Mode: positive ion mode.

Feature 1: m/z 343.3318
139.110 (rel. 134) 168.119 (rel. 105) 240.234 (rel. 102)[C15H30NO+] 245.070 (rel. 129) 246.008 (rel. 105) 247.169 (rel. 115) 255.235 (rel. 116) 282.279 (rel. 999)[C18H36NO+] 283.281 (rel. 209) 326.306 (rel. 175)[C20H40NO2+]
Identity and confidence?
Ion formula C20H43N2O2+; adduct and structure open. Eluted at 361 s.
Candidates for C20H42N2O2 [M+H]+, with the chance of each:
- N-[2-(2-hydroxyethylamino)ethyl]hexadecanamide, CCCCCCCCCCCCCCCC(=O)NCCNCCO 20%
- none of these 80%

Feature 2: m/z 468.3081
133.084 (rel. 113) 142.030 (rel. 67) 197.078 (rel. 67) 211.998 (rel. 69) 296.295 (rel. 186)[C19H38NO+] 327.290 (rel. 999)[C20H39O3+] 327.408 (rel. 67) 328.295 (rel. 204) 396.404 (rel. 69) 423.085 (rel. 67)
Annotation?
Ion formula C22H47NO7P+; adduct and structure open. Likely class: Glycerophospholipids. Eluted at 390 s.

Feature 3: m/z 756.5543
184.074 (rel. 999)[C12H10NO+] 185.076 (rel. 214) 228.140 (rel. 142) 230.198 (rel. 107) 276.164 (rel. 88) 325.212 (rel. 89)[C15H34O5P+] 495.398 (rel. 98)[C30H56O3P+] 505.116 (rel. 97) 553.281 (rel. 100) 617.513 (rel. 129)[C39H69O5+]
What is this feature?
Level 3: PC 34:3 | C42H78NO8P | [M+H]+. Eluted at 472 s.

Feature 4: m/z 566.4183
173.024 (rel. 103) 193.952 (rel. 108) 194.187 (rel. 99) 282.282 (rel. 104) 284.295 (rel. 105)[C18H38NO+] 286.176 (rel. 120)[C11H29NO5P+] 291.843 (rel. 103) 394.394 (rel. 150) 425.398 (rel. 999)[C27H53O3+] 426.407 (rel. 161)
Annotation?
Tentative composition C29H61NO7P+. Likely class: Glycerophospholipids. Eluted at 553 s.

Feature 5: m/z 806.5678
133.086 (rel. 70) 184.073 (rel. 999)[C5H15NO4P+] 185.075 (rel. 102) 262.149 (rel. 77) 302.209 (rel. 77) 371.227 (rel. 71) 482.521 (rel. 105) 489.083 (rel. 71) 510.559 (rel. 147)[C34H72NO+] 806.558 (rel. 88)
Annotation?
Fragments are those of a phosphatidylcholine. Mass fits PC 38:6, C46H80NO8P, as [M+H]+. Sum composition; the individual chains are not resolved. Eluted at 599 s.

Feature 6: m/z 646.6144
135.121 (rel. 165) 252.266 (rel. 191) 253.272 (rel. 151) 262.252 (rel. 738)[C18H32N+] 264.268 (rel. 999)[C18H34N+] 265.270 (rel. 521) 277.222 (rel. 169) 282.279 (rel. 340)[C18H36NO+] 495.569 (rel. 178) 646.621 (rel. 534)
Annotation?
Lipid: Cer 42:3;O2 (C42H79NO3, [M+H]+). Eluted at 620 s.

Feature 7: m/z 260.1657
146.062 (rel. 150) 147.066 (rel. 145) 159.091 (rel. 124) 162.054 (rel. 100) 163.118 (rel. 103) 175.062 (rel. 999)[C10H9NO2+•] 176.067 (rel. 145) 186.061 (rel. 107) 200.112 (rel. 110) 260.166 (rel. 431)[C16H22NO2+ precursor]
Identity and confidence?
Ion C16H22NO2+, likely [M+H]+ of C16H21NO2; structure open. Likely class: Quinolines and derivatives. Eluted at 641 s.
Candidates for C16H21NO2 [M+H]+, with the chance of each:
- 2-heptyl-3-hydroxy-4(1H)-Quinolone, CCCCCCCc1nc2ccccc2c(O)c1O 22%
- none of these 78%

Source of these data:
Species named by the depositors: Pseudomonas aeruginosa group
Acquired on: maXis
Study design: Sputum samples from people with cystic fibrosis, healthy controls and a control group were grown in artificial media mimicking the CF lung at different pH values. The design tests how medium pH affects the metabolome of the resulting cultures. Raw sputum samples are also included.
Setting: pH 6
Material: sputum culture in artificial CF medium
Health: cystic fibrosis
Title: WinCF pH Experiments
Repository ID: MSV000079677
